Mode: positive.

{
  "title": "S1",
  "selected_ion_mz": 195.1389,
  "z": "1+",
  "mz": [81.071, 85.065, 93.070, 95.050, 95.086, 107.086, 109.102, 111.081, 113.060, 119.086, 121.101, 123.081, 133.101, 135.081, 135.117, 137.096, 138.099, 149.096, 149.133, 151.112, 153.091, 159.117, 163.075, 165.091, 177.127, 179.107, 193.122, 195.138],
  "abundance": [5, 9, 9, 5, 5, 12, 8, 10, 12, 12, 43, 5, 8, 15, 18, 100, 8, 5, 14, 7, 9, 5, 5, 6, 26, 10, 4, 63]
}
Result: The ion is C12H19O2+. It comes off at 405 s.
Fragment ions: 81.071 = C6H9+; 85.065 = C5H9O+; 93.070 = C7H9+; 95.050 = C6H7O+; 95.086 = C7H11+; 107.086 = C8H11+ loss of C4H8O2; 109.102 = C8H13+ loss of C4H6O2; 111.081 = C7H11O+ loss of C5H8O; 113.060 = C6H9O2+ loss of C6H10; 119.086 = C9H11+ loss of C3H8O2; 121.101 = C9H13+ loss of C3H6O2; 123.081 = C8H11O+ loss of C4H8O; 133.101 = C10H13+ loss of C2H6O2; 135.081 = C9H11O+ loss of C3H8O; 135.117 = C10H15+ loss of C2H4O2; 137.096 = C9H13O+ loss of C3H6O; 149.096 = C10H13O+ loss of C2H6O; 149.133 = C11H17+ loss of CH2O2; 151.112 = C10H15O+ loss of C2H4O; 153.091 = C9H13O2+ loss of C3H6; 159.117 = C12H15+ loss of 2 H2O; 165.091 = C10H13O2+ loss of C2H6; 177.127 = C12H17O+ loss of H2O; 179.107 = C11H15O2+ loss of CH4; 195.138 = C12H19O2+ precursor

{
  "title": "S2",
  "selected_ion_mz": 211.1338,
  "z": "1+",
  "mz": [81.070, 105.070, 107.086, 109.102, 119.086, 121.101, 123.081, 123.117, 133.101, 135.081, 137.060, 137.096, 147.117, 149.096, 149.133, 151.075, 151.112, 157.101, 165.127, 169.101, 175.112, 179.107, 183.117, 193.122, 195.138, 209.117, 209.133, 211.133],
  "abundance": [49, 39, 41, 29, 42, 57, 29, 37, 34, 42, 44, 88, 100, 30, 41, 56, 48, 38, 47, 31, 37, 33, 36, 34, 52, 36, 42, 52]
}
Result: The ion is C12H19O3+. It comes off at 410 s.
Fragment ions: 81.070 = C6H9+; 105.070 = C8H9+; 107.086 = C8H11+; 109.102 = C8H13+; 119.086 = C9H11+ loss of C3H8O3; 121.101 = C9H13+ loss of C3H6O3; 123.081 = C8H11O+ loss of C4H8O2; 123.117 = C9H15+ loss of C3H4O3; 133.101 = C10H13+ loss of C2H6O3; 135.081 = C9H11O+ loss of C3H8O2; 137.060 = C8H9O2+ loss of C4H10O; 137.096 = C9H13O+ loss of C3H6O2; 147.117 = C11H15+ loss of CH2O2 + H2O; 149.096 = C10H13O+ loss of C2H6O2; 149.133 = C11H17+ loss of CH2O3; 151.075 = C9H11O2+ loss of C3H8O; 151.112 = C10H15O+ loss of C2H4O2; 157.101 = C12H13+ loss of 3 H2O; 165.127 = C11H17O+ loss of CH2O2; 175.112 = C12H15O+ loss of 2 H2O; 179.107 = C11H15O2+ loss of CH4O; 193.122 = C12H17O2+ loss of H2O; 211.133 = C12H19O3+ precursor

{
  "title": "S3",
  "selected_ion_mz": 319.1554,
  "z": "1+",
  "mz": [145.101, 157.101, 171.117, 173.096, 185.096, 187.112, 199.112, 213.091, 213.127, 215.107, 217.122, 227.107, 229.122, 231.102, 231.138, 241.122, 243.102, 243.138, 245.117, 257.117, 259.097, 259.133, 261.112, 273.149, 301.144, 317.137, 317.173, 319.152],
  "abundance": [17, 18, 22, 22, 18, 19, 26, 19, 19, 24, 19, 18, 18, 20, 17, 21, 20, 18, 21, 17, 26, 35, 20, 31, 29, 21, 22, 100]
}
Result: No confident match or formula. It comes off at 403 s.

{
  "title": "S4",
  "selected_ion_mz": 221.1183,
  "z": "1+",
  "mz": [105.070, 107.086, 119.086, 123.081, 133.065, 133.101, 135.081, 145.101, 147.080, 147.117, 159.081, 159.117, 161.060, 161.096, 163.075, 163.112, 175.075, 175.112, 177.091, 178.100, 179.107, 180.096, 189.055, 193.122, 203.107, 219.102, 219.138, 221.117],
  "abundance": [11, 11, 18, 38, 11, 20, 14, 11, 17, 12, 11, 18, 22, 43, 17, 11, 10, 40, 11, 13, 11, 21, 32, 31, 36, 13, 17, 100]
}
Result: The ion is C13H17O3+. It comes off at 404 s.
Fragment ions: 105.070 = C8H9+; 107.086 = C8H11+; 119.086 = C9H11+; 123.081 = C8H11O+ loss of C5H6O2; 133.065 = C9H9O+ loss of C4H8O2; 133.101 = C10H13+ loss of C3H4O3; 135.081 = C9H11O+ loss of C4H6O2; 145.101 = C11H13+ loss of C2H4O3; 147.080 = C10H11O+ loss of C3H6O2; 147.117 = C11H15+ loss of C2H2O3; 159.081 = C11H11O+ loss of C2H6O2; 159.117 = C12H15+ loss of CH2O3; 161.060 = C10H9O2+ loss of C3H8O; 161.096 = C11H13O+ loss of C2H4O2; 163.075 = C10H11O2+ loss of C3H6O; 163.112 = C11H15O+ loss of C2H2O2; 175.075 = C11H11O2+ loss of C2H6O; 175.112 = C12H15O+ loss of CH2O2; 177.091 = C11H13O2+ loss of C2H4O; 178.100 = C11H14O2+•; 179.107 = C11H15O2+ loss of C2H2O; 193.122 = C12H17O2+ loss of CO; 203.107 = C13H15O2+ loss of H2O; 221.117 = C13H17O3+ precursor

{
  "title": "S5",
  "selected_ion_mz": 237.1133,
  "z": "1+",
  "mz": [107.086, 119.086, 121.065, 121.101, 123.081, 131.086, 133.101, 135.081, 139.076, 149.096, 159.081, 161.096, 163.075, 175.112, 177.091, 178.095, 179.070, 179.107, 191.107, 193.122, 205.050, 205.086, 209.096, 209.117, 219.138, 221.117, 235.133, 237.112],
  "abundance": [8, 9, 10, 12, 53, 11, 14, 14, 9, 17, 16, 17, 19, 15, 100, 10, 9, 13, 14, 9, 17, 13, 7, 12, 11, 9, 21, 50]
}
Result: The ion is C13H17O4+. It comes off at 402 s.
Fragment ions: 107.086 = C8H11+; 119.086 = C9H11+; 121.065 = C8H9O+; 121.101 = C9H13+; 123.081 = C8H11O+; 131.086 = C10H11+; 133.101 = C10H13+; 135.081 = C9H11O+; 139.076 = C8H11O2+ loss of C5H6O2; 149.096 = C10H13O+ loss of C3H4O3; 159.081 = C11H11O+ loss of C2H6O3; 161.096 = C11H13O+ loss of C2H4O3; 163.075 = C10H11O2+ loss of C3H6O2; 175.112 = C12H15O+ loss of CH2O3; 177.091 = C11H13O2+ loss of C2H4O2; 179.070 = C10H11O3+ loss of C3H6O; 179.107 = C11H15O2+ loss of C2H2O2; 191.107 = C12H15O2+ loss of CH2O2; 193.122 = C12H17O2+ loss of CO2; 205.086 = C12H13O3+ loss of CH4O; 209.117 = C12H17O3+ loss of CO; 237.112 = C13H17O4+ precursor

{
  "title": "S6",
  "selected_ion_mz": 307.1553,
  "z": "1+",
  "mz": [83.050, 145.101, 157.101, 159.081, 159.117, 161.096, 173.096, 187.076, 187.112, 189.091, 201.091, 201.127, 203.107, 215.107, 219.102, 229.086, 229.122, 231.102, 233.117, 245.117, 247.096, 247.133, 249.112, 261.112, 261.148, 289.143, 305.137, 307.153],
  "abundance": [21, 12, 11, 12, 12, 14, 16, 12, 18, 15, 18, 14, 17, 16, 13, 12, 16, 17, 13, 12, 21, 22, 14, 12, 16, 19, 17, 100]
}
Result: Not annotated. It comes off at 402 s.

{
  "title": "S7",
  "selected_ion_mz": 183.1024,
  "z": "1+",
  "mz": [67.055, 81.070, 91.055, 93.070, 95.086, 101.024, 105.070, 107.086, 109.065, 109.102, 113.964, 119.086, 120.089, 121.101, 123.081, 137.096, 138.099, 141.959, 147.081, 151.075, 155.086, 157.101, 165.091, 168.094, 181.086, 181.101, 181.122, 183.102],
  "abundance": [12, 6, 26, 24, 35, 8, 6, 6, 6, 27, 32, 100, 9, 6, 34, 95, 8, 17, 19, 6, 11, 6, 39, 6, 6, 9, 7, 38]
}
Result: The ion is C10H15O3+. It comes off at 410 s.
Fragment ions: 67.055 = C5H7+; 81.070 = C6H9+; 91.055 = C7H7+ loss of C3H8O3; 93.070 = C7H9+ loss of C3H6O3; 95.086 = C7H11+ loss of C3H4O3; 101.024 = C4H5O3+ loss of C6H10; 105.070 = C8H9+ loss of C2H6O3; 107.086 = C8H11+ loss of C2H4O3; 109.065 = C7H9O+ loss of C3H6O2; 109.102 = C8H13+ loss of C2H2O3; 119.086 = C9H11+ loss of CH2O2 + H2O; 121.101 = C9H13+ loss of CH2O3; 123.081 = C8H11O+ loss of C2H4O2; 137.096 = C9H13O+ loss of CH2O2; 147.081 = C10H11O+ loss of 2 H2O; 151.075 = C9H11O2+ loss of CH4O; 165.091 = C10H13O2+ loss of H2O; 183.102 = C10H15O3+ precursor

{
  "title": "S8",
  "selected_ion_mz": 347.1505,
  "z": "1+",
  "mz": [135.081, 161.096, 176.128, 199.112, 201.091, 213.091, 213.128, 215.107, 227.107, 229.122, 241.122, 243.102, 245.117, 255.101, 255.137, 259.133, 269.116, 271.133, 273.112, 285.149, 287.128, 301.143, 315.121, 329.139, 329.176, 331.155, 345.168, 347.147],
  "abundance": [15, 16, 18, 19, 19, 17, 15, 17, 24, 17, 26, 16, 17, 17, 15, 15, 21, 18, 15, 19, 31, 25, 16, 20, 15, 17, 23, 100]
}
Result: Not annotated. It comes off at 400 s.

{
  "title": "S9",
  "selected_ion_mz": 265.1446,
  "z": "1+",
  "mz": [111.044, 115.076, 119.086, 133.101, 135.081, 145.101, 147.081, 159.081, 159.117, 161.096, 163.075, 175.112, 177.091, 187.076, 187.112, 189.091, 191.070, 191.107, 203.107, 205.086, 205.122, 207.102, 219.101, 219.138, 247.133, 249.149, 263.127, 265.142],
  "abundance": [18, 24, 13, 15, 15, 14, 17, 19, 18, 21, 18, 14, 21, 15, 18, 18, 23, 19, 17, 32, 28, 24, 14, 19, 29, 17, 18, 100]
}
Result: No confident match or formula. It comes off at 405 s.

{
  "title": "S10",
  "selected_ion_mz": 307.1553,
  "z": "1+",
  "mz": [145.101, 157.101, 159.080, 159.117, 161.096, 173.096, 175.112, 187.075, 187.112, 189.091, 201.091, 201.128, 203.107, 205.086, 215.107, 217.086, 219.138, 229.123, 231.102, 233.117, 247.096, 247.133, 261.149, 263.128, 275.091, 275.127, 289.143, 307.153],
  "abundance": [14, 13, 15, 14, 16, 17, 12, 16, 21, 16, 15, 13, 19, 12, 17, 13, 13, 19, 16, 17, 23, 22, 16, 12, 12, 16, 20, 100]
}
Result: Unassigned. It comes off at 408 s.

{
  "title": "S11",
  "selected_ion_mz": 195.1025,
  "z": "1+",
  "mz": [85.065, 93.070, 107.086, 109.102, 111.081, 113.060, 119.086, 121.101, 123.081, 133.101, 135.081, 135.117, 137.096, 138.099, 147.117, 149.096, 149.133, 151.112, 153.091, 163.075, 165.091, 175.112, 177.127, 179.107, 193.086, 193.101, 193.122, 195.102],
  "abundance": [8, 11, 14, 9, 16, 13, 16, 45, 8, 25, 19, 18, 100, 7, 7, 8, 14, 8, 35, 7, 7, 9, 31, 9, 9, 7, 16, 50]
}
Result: Likely formula C11H14O3 ([M+H]+, ion C11H15O3+). It comes off at 407 s.
Fragment ions: 85.065 = C5H9O+; 93.070 = C7H9+; 107.086 = C8H11+ loss of C3H4O3; 109.102 = C8H13+ loss of C3H2O3; 111.081 = C7H11O+ loss of C4H4O2; 113.060 = C6H9O2+ loss of C5H6O; 119.086 = C9H11+ loss of C2H4O3; 121.101 = C9H13+ loss of C2H2O3; 123.081 = C8H11O+ loss of C3H4O2; 133.101 = C10H13+ loss of CH2O3; 135.081 = C9H11O+ loss of C2H4O2; 137.096 = C9H13O+ loss of C2H2O2; 149.096 = C10H13O+ loss of CH2O2; 151.112 = C10H15O+ loss of CO2; 153.091 = C9H13O2+ loss of C2H2O; 163.075 = C10H11O2+ loss of CH4O; 165.091 = C10H13O2+ loss of CH2O; 195.102 = C11H15O3+ precursor

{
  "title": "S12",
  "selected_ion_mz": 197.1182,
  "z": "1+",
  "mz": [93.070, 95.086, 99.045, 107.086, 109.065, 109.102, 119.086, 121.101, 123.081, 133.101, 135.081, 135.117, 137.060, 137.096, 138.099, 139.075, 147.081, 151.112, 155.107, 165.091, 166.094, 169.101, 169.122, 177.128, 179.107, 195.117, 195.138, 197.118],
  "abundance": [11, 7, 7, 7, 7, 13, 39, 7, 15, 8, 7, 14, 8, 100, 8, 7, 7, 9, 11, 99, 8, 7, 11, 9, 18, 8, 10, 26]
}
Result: The ion is C11H17O3+. It comes off at 400 s.
Fragment ions: 93.070 = C7H9+; 95.086 = C7H11+; 99.045 = C5H7O2+ loss of C6H10O; 107.086 = C8H11+ loss of C3H6O3; 109.065 = C7H9O+ loss of C4H8O2; 109.102 = C8H13+ loss of C3H4O3; 119.086 = C9H11+ loss of C2H6O3; 121.101 = C9H13+ loss of C2H4O3; 123.081 = C8H11O+ loss of C3H6O2; 133.101 = C10H13+ loss of CH2O2 + H2O; 135.081 = C9H11O+ loss of C2H6O2; 135.117 = C10H15+ loss of CH2O3; 137.060 = C8H9O2+ loss of C3H8O; 137.096 = C9H13O+ loss of C2H4O2; 139.075 = C8H11O2+ loss of C3H6O; 147.081 = C10H11O+ loss of CH6O2; 151.112 = C10H15O+ loss of CH2O2; 155.107 = C9H15O2+ loss of C2H2O; 165.091 = C10H13O2+ loss of CH4O; 169.122 = C10H17O2+ loss of CO; 179.107 = C11H15O2+ loss of H2O; 197.118 = C11H17O3+ precursor

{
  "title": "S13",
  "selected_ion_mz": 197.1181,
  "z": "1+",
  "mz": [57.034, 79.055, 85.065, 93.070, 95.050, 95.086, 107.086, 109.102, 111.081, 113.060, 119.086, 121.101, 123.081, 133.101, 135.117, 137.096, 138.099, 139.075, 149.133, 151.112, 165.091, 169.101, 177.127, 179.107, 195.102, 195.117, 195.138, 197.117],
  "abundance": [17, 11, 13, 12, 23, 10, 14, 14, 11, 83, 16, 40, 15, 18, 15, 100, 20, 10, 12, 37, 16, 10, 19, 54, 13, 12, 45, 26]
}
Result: The ion is C11H17O3+. It comes off at 406 s.
Fragment ions: 57.034 = C3H5O+; 79.055 = C6H7+; 85.065 = C5H9O+; 93.070 = C7H9+; 95.050 = C6H7O+; 95.086 = C7H11+; 107.086 = C8H11+ loss of C3H6O3; 109.102 = C8H13+ loss of C3H4O3; 111.081 = C7H11O+ loss of C4H6O2; 113.060 = C6H9O2+ loss of C5H8O; 119.086 = C9H11+ loss of C2H6O3; 121.101 = C9H13+ loss of C2H4O3; 123.081 = C8H11O+ loss of C3H6O2; 133.101 = C10H13+ loss of CH2O2 + H2O; 135.117 = C10H15+ loss of CH2O3; 137.096 = C9H13O+ loss of C2H4O2; 139.075 = C8H11O2+ loss of C3H6O; 151.112 = C10H15O+ loss of CH2O2; 165.091 = C10H13O2+ loss of CH4O; 179.107 = C11H15O2+ loss of H2O; 197.117 = C11H17O3+ precursor

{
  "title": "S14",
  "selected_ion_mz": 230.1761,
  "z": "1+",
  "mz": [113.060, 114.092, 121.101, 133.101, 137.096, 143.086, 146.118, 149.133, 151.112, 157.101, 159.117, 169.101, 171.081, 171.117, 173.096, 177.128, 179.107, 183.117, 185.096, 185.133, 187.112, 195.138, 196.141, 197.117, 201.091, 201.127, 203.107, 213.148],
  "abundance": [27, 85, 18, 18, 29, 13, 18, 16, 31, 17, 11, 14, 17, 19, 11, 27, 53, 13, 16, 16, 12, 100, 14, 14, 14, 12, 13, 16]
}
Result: The ion is C12H24NO3+. It comes off at 406 s.
Fragment ions: 113.060 = C6H9O2+; 121.101 = C9H13+; 133.101 = C10H13+ loss of C2H11NO3; 137.096 = C9H13O+ loss of C3H11NO2; 149.133 = C11H17+ loss of CH7NO3; 151.112 = C10H15O+ loss of C2H9NO2; 159.117 = C12H15+ loss of H9NO3; 177.128 = C12H17O+ loss of 2 H2O + NH3; 195.138 = C12H19O2+ loss of H2O + NH3; 213.148 = C12H21O3+ loss of NH3

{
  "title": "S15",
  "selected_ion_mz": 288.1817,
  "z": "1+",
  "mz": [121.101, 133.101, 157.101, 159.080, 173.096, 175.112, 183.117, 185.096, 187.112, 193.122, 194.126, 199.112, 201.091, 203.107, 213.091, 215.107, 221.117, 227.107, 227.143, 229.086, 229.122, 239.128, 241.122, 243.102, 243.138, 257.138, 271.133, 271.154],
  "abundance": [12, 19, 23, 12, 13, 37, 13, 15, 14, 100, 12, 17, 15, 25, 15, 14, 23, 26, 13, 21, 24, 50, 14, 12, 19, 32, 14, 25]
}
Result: Likely formula C14H22O5 ([M+NH4]+, ion C14H26NO5+). It comes off at 406 s.
Fragment ions: 121.101 = C9H13+; 133.101 = C10H13+; 157.101 = C12H13+; 159.080 = C11H11O+; 173.096 = C12H13O+; 175.112 = C12H15O+; 185.096 = C13H13O+; 187.112 = C13H15O+; 193.122 = C12H17O2+ loss of C2H9NO3; 199.112 = C14H15O+ loss of H11NO4; 203.107 = C13H15O2+ loss of CH11NO3; 221.117 = C13H17O3+ loss of CH9NO2; 239.128 = C13H19O4+ loss of CH7NO; 257.138 = C13H21O5+ loss of CH5N; 271.154 = C14H23O5+ loss of NH3

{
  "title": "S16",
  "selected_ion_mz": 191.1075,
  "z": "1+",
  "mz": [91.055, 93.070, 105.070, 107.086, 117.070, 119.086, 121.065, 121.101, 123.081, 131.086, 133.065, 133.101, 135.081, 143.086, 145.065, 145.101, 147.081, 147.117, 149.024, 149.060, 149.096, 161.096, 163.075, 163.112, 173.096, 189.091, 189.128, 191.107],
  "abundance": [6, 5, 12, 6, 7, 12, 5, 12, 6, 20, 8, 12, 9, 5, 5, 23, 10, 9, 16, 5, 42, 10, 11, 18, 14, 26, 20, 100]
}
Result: The ion is C12H15O2+. It comes off at 403 s.
Fragment ions: 91.055 = C7H7+; 93.070 = C7H9+ loss of C5H6O2; 105.070 = C8H9+ loss of C4H6O2; 107.086 = C8H11+ loss of C4H4O2; 117.070 = C9H9+ loss of C3H6O2; 119.086 = C9H11+ loss of C3H4O2; 121.065 = C8H9O+ loss of C4H6O; 121.101 = C9H13+ loss of C3H2O2; 123.081 = C8H11O+ loss of C4H4O; 131.086 = C10H11+ loss of C2H4O2; 133.065 = C9H9O+ loss of C3H6O; 133.101 = C10H13+ loss of C2H2O2; 135.081 = C9H11O+ loss of C3H4O; 143.086 = C11H11+ loss of CH4O2; 145.065 = C10H9O+ loss of C2H6O; 145.101 = C11H13+ loss of CH2O2; 147.081 = C10H11O+ loss of C2H4O; 147.117 = C11H15+ loss of CO2; 149.060 = C9H9O2+ loss of C3H6; 149.096 = C10H13O+ loss of C2H2O; 161.096 = C11H13O+ loss of CH2O; 163.075 = C10H11O2+ loss of C2H4; 163.112 = C11H15O+ loss of CO; 173.096 = C12H13O+ loss of H2O; 191.107 = C12H15O2+ precursor

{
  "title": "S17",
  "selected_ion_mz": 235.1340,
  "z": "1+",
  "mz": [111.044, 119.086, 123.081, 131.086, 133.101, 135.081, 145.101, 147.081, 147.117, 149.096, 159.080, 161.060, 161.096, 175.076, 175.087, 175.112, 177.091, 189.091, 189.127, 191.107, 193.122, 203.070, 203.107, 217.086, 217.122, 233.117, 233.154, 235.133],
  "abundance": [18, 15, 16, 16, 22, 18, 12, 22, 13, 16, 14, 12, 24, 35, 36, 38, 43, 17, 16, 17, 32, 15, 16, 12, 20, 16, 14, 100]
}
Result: Likely formula C14H18O3 ([M+H]+, ion C14H19O3+). It comes off at 403 s.
Fragment ions: 111.044 = C6H7O2+; 119.086 = C9H11+; 123.081 = C8H11O+; 131.086 = C10H11+; 133.101 = C10H13+; 135.081 = C9H11O+; 145.101 = C11H13+ loss of C3H6O3; 147.081 = C10H11O+ loss of C4H8O2; 147.117 = C11H15+ loss of C3H4O3; 149.096 = C10H13O+ loss of C4H6O2; 159.080 = C11H11O+ loss of C3H8O2; 161.060 = C10H9O2+ loss of C4H10O; 161.096 = C11H13O+ loss of C3H6O2; 175.076 = C11H11O2+ loss of C3H8O; 175.112 = C12H15O+ loss of C2H4O2; 177.091 = C11H13O2+ loss of C3H6O; 189.091 = C12H13O2+ loss of C2H6O; 189.127 = C13H17O+ loss of CH2O2; 191.107 = C12H15O2+ loss of C2H4O; 193.122 = C12H17O2+ loss of C2H2O; 203.107 = C13H15O2+ loss of CH4O; 217.122 = C14H17O2+ loss of H2O; 235.133 = C14H19O3+ precursor

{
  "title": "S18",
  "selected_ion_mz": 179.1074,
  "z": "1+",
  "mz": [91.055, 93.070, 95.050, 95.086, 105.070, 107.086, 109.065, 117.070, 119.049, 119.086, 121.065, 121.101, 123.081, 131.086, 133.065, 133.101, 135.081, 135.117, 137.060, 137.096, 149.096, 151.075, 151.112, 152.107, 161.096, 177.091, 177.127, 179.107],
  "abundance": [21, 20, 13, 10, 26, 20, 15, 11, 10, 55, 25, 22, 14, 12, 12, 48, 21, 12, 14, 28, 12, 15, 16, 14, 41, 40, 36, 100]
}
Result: The ion is C11H15O2+. Co-elutes with S12, which gives this ion as a fragment: possibly formed in the source. It comes off at 399 s.
Fragment ions: 91.055 = C7H7+ loss of C4H8O2; 93.070 = C7H9+ loss of C4H6O2; 95.050 = C6H7O+ loss of C5H8O; 95.086 = C7H11+ loss of C4H4O2; 105.070 = C8H9+ loss of C3H6O2; 107.086 = C8H11+ loss of C3H4O2; 109.065 = C7H9O+ loss of C4H6O; 117.070 = C9H9+ loss of C2H6O2; 119.049 = C8H7O+ loss of C3H8O; 119.086 = C9H11+ loss of C2H4O2; 121.065 = C8H9O+ loss of C3H6O; 121.101 = C9H13+ loss of C2H2O2; 123.081 = C8H11O+ loss of C3H4O; 131.086 = C10H11+ loss of CH4O2; 133.065 = C9H9O+ loss of C2H6O; 133.101 = C10H13+ loss of CH2O2; 135.081 = C9H11O+ loss of C2H4O; 135.117 = C10H15+ loss of CO2; 137.060 = C8H9O2+ loss of C3H6; 137.096 = C9H13O+ loss of C2H2O; 149.096 = C10H13O+ loss of CH2O; 151.075 = C9H11O2+ loss of C2H4; 151.112 = C10H15O+ loss of CO; 161.096 = C11H13O+ loss of H2O; 179.107 = C11H15O2+ precursor

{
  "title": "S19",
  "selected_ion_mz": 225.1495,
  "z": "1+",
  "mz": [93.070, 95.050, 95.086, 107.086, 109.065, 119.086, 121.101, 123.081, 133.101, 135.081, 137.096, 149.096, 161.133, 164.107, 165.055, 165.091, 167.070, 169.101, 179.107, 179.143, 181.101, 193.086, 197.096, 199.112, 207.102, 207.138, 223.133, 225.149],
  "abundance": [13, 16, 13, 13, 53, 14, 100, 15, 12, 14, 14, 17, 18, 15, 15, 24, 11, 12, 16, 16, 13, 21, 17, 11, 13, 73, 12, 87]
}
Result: The ion is C13H21O3+. It comes off at 399 s.
Fragment ions: 93.070 = C7H9+; 95.050 = C6H7O+; 95.086 = C7H11+; 107.086 = C8H11+; 109.065 = C7H9O+; 119.086 = C9H11+; 121.101 = C9H13+; 123.081 = C8H11O+; 133.101 = C10H13+ loss of C3H8O3; 135.081 = C9H11O+ loss of C4H10O2; 137.096 = C9H13O+ loss of C4H8O2; 149.096 = C10H13O+ loss of C3H8O2; 161.133 = C12H17+ loss of CH2O2 + H2O; 165.091 = C10H13O2+ loss of C3H8O; 167.070 = C9H11O3+ loss of C4H10; 179.107 = C11H15O2+ loss of C2H6O; 179.143 = C12H19O+ loss of CH2O2; 207.138 = C13H19O2+ loss of H2O; 225.149 = C13H21O3+ precursor

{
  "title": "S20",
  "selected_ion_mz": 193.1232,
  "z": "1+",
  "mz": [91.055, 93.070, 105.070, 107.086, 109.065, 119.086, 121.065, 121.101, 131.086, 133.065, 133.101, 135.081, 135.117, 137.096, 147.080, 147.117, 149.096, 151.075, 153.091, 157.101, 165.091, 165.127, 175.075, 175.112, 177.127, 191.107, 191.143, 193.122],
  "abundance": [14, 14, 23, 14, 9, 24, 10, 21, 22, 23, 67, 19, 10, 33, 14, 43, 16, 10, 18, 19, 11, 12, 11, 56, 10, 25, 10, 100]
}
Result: The ion is C12H17O2+. It comes off at 408 s.
Fragment ions: 91.055 = C7H7+; 93.070 = C7H9+; 105.070 = C8H9+ loss of C4H8O2; 107.086 = C8H11+ loss of C4H6O2; 109.065 = C7H9O+ loss of C5H8O; 119.086 = C9H11+ loss of C3H6O2; 121.065 = C8H9O+ loss of C4H8O; 121.101 = C9H13+ loss of C3H4O2; 131.086 = C10H11+ loss of C2H6O2; 133.065 = C9H9O+ loss of C3H8O; 133.101 = C10H13+ loss of C2H4O2; 135.081 = C9H11O+ loss of C3H6O; 135.117 = C10H15+ loss of C2H2O2; 137.096 = C9H13O+ loss of C3H4O; 147.080 = C10H11O+ loss of C2H6O; 147.117 = C11H15+ loss of CH2O2; 149.096 = C10H13O+ loss of C2H4O; 151.075 = C9H11O2+ loss of C3H6; 153.091 = C9H13O2+ loss of C3H4; 157.101 = C12H13+ loss of 2 H2O; 165.091 = C10H13O2+ loss of C2H4; 165.127 = C11H17O+ loss of CO; 175.112 = C12H15O+ loss of H2O; 193.122 = C12H17O2+ precursor

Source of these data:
Listed for the study as a whole: Synechococcus, environmental samples
Acquired on: Q Exactive HF-X
Preparation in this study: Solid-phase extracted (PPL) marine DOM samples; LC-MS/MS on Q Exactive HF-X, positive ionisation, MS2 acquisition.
Method: positive mode, MS2, Q Exactive HF-X
Title: DOM Interlab-LCMS 2021 - lab 18
